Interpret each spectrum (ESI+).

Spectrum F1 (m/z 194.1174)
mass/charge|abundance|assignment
194.1177|100|C11H16NO2+ (precursor)
188.9247|3|
178.9906|1|
177.0556|1|
176.9723|3|
170.9729|17|
161.0605|1|
156.9575|1|
155.9747|3|
149.0601|1|
147.9671|2|
143.9749|1|
142.9783|7|
141.9705|9|
136.0473|1|
135.0804|2|C9H11O+ (C2H5NO lost)
135.0441|50|C8H7O2+ (C3H9N lost)
133.1010|1|
130.0168|1|
129.9791|10|
128.9508|1|
125.9641|3|
124.9775|1|
119.0856|1|
118.9544|1|
112.9666|1|
111.9685|18|
109.9587|4|
107.0493|3|C7H7O+ (C4H9NO lost)
105.0699|1|
102.9483|1|
89.0600|3|
82.9334|3|
79.0544|1|
70.9421|3|
58.0657|16|C3H8N+
-> The ion is C11H16NO2+. Estimated probability 0.99. RT = 478 s.
Ranked candidates: 0.06 4-[2-(methylamino)propyl]benzoic acid, CNC(C)Cc1ccc(C(=O)O)cc1 as [M+H]+; 0.06 3,4-Methylenedioxy-N-methylamphetamine (MDMA), CNC(C)Cc1ccc2c(c1)OCO2 as [M+H]+; 0.05 (4-carboxyphenyl)methyl-trimethylazanium, C[N+](C)(C)Cc1ccc(C(=O)O)cc1 as [M]+; 0.83 something else

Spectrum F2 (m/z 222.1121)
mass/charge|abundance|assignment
222.1127|100|C12H16NO3+ (precursor)
204.1388|3|
200.0157|2|
199.9962|11|
198.9278|2|
198.0191|7|
194.9909|2|
178.1228|43|C11H16NO+ (CO2 lost)
176.9805|10|
175.0275|2|
174.9854|2|
163.0391|14|C9H7O3+ (C3H9N lost)
157.9740|8|
153.9804|4|
139.9633|9|
135.0444|13|C8H7O2+ (C4H9NO lost)
130.9653|2|
119.0494|51|C8H7O+
118.0409|2|
111.9684|11|
91.0544|15|C7H7+
90.9767|3|
86.0965|10|C5H12N+
84.9599|6|
69.0702|2|
59.0733|3|
58.0657|43|C3H8N+
-> The ion is C12H16NO3+. Estimated probability 1.00. RT = 489 s.
Ranked candidates for C12H16NO3 [M]+: 0.10 C[N+](C)(C)CC(=O)c1ccc(C(=O)O)cc1 (in silico); 0.10 C[N+](C)(C)C(C(=O)O)C(=O)c1ccccc1 (in silico); 0.80 something else

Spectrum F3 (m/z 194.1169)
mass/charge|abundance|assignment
194.1176|100|C11H16NO2+ (precursor)
188.9249|3|
177.0545|2|
176.9714|2|
170.9731|28|
156.9574|4|
149.0962|2|
149.0600|3|C9H9O2+ (C2H7N lost)
147.9569|2|
147.1166|1|
142.9784|15|
141.9707|11|
138.0660|5|
135.0804|2|
135.0441|51|C8H7O2+ (C3H9N lost)
133.1009|2|
133.0642|2|
129.9786|1|
128.9505|1|
119.9628|2|
118.9542|1|
111.9683|2|
111.9035|1|
109.9585|5|
107.0856|2|
107.0492|2|C7H7O+ (C4H9NO lost)
105.0700|4|C8H9+ (C3H7NO2 lost)
95.0859|1|
93.0700|2|
89.0598|2|
83.0489|1|
82.9335|2|
81.0700|2|
79.0542|1|
67.0547|1|
58.0657|15|C3H8N+
-> The ion is C11H16NO2+. Estimated probability 0.99. RT = 498 s.
Ranked candidates: 0.06 4-[2-(methylamino)propyl]benzoic acid, CNC(C)Cc1ccc(C(=O)O)cc1 as [M+H]+; 0.06 3,4-Methylenedioxy-N-methylamphetamine (MDMA), CNC(C)Cc1ccc2c(c1)OCO2 as [M+H]+; 0.05 (4-carboxyphenyl)methyl-trimethylazanium, C[N+](C)(C)Cc1ccc(C(=O)O)cc1 as [M]+; 0.83 something else

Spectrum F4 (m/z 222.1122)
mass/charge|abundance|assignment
222.1127|100|C12H16NO3+ (precursor)
204.1381|3|
200.0843|1|
200.0155|1|
199.9971|5|
198.0191|2|
178.1227|49|C11H16NO+ (CO2 lost)
176.9805|6|
163.1109|1|
163.0395|11|C9H7O3+ (C3H9N lost)
153.9803|2|
137.0964|2|
135.0444|12|C8H7O2+ (C4H9NO lost)
123.0802|1|
119.0493|53|C8H7O+
118.0412|2|
105.0699|2|
95.0854|2|
93.0697|2|
91.0543|16|C7H7+
90.9767|3|
86.0966|7|C5H12N+
81.0702|1|
75.9613|1|
59.0734|3|
58.0657|46|C3H8N+
-> The ion is C12H16NO3+. Estimated probability 1.00. RT = 510 s.
Ranked candidates for C12H16NO3 [M]+: 0.10 C[N+](C)(C)CC(=O)c1ccc(C(=O)O)cc1 (in silico); 0.10 C[N+](C)(C)C(C(=O)O)C(=O)c1ccccc1 (in silico); 0.80 something else

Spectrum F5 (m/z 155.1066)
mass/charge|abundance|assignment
155.1068|20|C9H15O2+ (precursor)
149.9617|27|
137.0964|19|C9H13O+ (H2O lost)
137.0598|9|
131.9742|39|
131.9509|13|
127.1116|13|C8H15O+ (CO lost)
126.9723|11|
123.0439|12|
119.9507|15|
119.0856|13|C9H11+ (2 H2O lost)
113.9638|78|
113.0598|9|C6H9O2+ (C3H6 lost)
111.0440|16|C6H7O2+ (C3H8 lost)
109.1013|73|C8H13+ (CH2O2 lost)
109.0649|26|C7H9O+ (C2H6O lost)
103.9560|11|
102.9484|10|
99.0805|12|C6H11O+ (C3H4O lost)
99.0440|13|C5H7O2+ (C4H8 lost)
98.9843|14|
95.0856|100|C7H11+ (C2H4O2 lost)
95.0493|37|C6H7O+ (C3H8O lost)
93.0700|24|C7H9+ (C2H6O2 lost)
91.0543|10|C7H7+ (C2H8O2 lost)
90.9477|17|
85.0285|23|C4H5O2+ (C5H10 lost)
81.0701|37|C6H9+ (C3H6O2 lost)
72.9374|33|
71.0859|26|C5H11+ (C4H4O2 lost)
71.0495|22|C4H7O+ (C5H8O lost)
69.0703|10|C5H9+ (C4H6O2 lost)
69.0339|9|C4H5O+ (C5H10O lost)
67.0546|70|C5H7+ (C4H8O2 lost)
55.0548|16|C4H7+
51.9406|17|
-> The ion is C9H15O2+. Estimated probability 1.00. RT = 511 s.
Ranked candidates: 0.05 5-pentyl-3H-furan-2-one, CCCCCC1=CCC(=O)O1 as [M+H]+; 0.05 4-oxononanoic acid, CCCCCC(=O)CCC(=O)O as [M+H-H2O]+; 0.90 something else

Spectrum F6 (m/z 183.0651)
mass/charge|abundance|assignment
183.0655|10|C9H11O4+ (precursor)
177.9569|6|
165.0911|33|
165.0547|7|C9H9O3+ (H2O lost)
159.9693|25|
155.9746|12|
155.1061|8|
155.0704|34|C8H11O3+ (CO lost)
147.0805|8|
141.9587|19|
141.0911|4|
140.0470|24|C7H8O3+•
137.0961|22|
137.0599|9|C8H9O2+ (CH2O2 lost)
133.0285|24|C8H5O2+ (CH6O2 lost)
131.9742|44|
125.0598|36|C7H9O2+ (C2H2O2 lost)
123.0804|27|
123.0441|100|C7H7O2+ (C2H4O2 lost)
119.0856|14|
113.9638|93|
109.1012|9|
109.0650|5|C7H9O+ (C2H2O3 lost)
105.0336|4|C7H5O+ (C2H6O3 lost)
99.0441|11|C5H7O2+ (C4H4O2 lost)
97.0649|14|C6H9O+ (C3H2O3 lost)
95.0856|17|C7H11+ (C2O4 lost)
95.0492|70|C6H7O+ (C3H4O3 lost)
93.0699|13|C7H9+ (C2H2O4 lost)
90.9476|8|
85.0649|4|
83.0492|4|
81.0700|11|C6H9+
72.9373|9|
71.0495|5|C4H7O+
67.0547|6|C5H7+
-> Ion C9H11O4+, likely [M+H]+ of C9H10O4; structure open. Estimated probability 0.97. RT = 512 s.
Ranked candidates for C9H10O4 [M+H]+: 0.39 Syringaldehyde, COc1cc(C=O)cc(OC)c1O; 0.61 something else

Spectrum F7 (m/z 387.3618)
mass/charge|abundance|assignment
369.3519|100|C27H45+ (H2O lost)
243.2115|10|C18H27+
229.1943|12|C17H25+
215.1807|28|C16H23+
201.1637|20|C15H21+
197.1114|8|
189.1633|18|C14H21+
175.1487|37|C13H19+
170.1818|8|
161.1326|50|C12H17+
154.1938|8|
149.1327|38|C11H17+
147.1167|53|C11H15+
135.1168|60|C10H15+
133.1013|42|C10H13+
123.1168|16|C9H15+
121.1010|37|
119.0856|14|C9H11+
112.9200|8|
111.1174|12|C8H15+
109.1013|52|C8H13+
107.0854|17|C8H11+
105.0704|12|C8H9+
97.1011|14|C7H13+
95.0856|74|C7H11+
93.0697|12|C7H9+
85.1015|9|C6H13+
83.0856|34|C6H11+
81.0701|50|C6H9+
71.0861|33|C5H11+
69.0702|15|C5H9+
67.0548|10|C5H7+
57.0704|16|C4H9+
-> Ion C27H47O+, likely [M+H]+ of C27H46O; structure open. Class: Steroids and steroid derivatives. Estimated probability 0.95. RT = 513 s.
Ranked candidates for C27H46O [M+H]+: 0.15 Cholestan-3-One, CC(C)CCCC(C)C1CCC2C3CCC4CC(=O)CCC4(C)C3CCC12C; 0.05 CC(C)CCCC(C)C1CCC2C3CCC4CC(O)CCC45CC35CCC12C; 0.80 something else

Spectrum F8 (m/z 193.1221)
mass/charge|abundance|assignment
177.1641|20|
177.1279|50|
177.0911|74|C11H13O2+ (CH4 lost)
177.0546|28|
172.9781|25|
167.9712|16|
167.0706|16|
159.1169|22|
149.9617|71|
149.1331|17|C11H17+ (CO2 lost)
149.0962|51|C10H13O+ (C2H4O lost)
149.0600|19|C9H9O2+ (C3H8 lost)
145.0283|18|
138.0667|100|C8H10O2+•
137.1326|56|C10H17+ (C2O2 lost)
135.1175|23|C10H15+ (C2H2O2 lost)
135.0804|79|C9H11O+ (C3H6O lost)
135.0441|65|C8H7O2+ (C4H10 lost)
131.0855|26|C10H11+ (C2H6O2 lost)
126.9725|18|
125.9644|44|
125.0602|22|C7H9O2+ (C5H8 lost)
121.1014|83|
107.0856|86|C8H11+ (C4H6O2 lost)
107.0493|27|C7H7O+ (C5H10O lost)
105.0702|17|C8H9+ (C4H8O2 lost)
95.0857|23|C7H11+ (C5H6O2 lost)
95.0494|16|C6H7O+ (C6H10O lost)
93.0701|76|C7H9+
89.0600|24|
85.0650|18|C5H9O+
83.0492|26|C5H7O+
81.0701|51|C6H9+
79.0545|24|C6H7+
69.0703|28|C5H9+
67.0547|17|C5H7+
-> The ion is C12H17O2+. Estimated probability 0.91. RT = 515 s

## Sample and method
Species: Homo sapiens
Instrument: Q Exactive
Material: feces
Method: C18 positive ESI, Q Exactive
Extract: ethanol-water (9:1)
Clinical group: healthy
Title: Amerindians UrbanizationGradient
Repository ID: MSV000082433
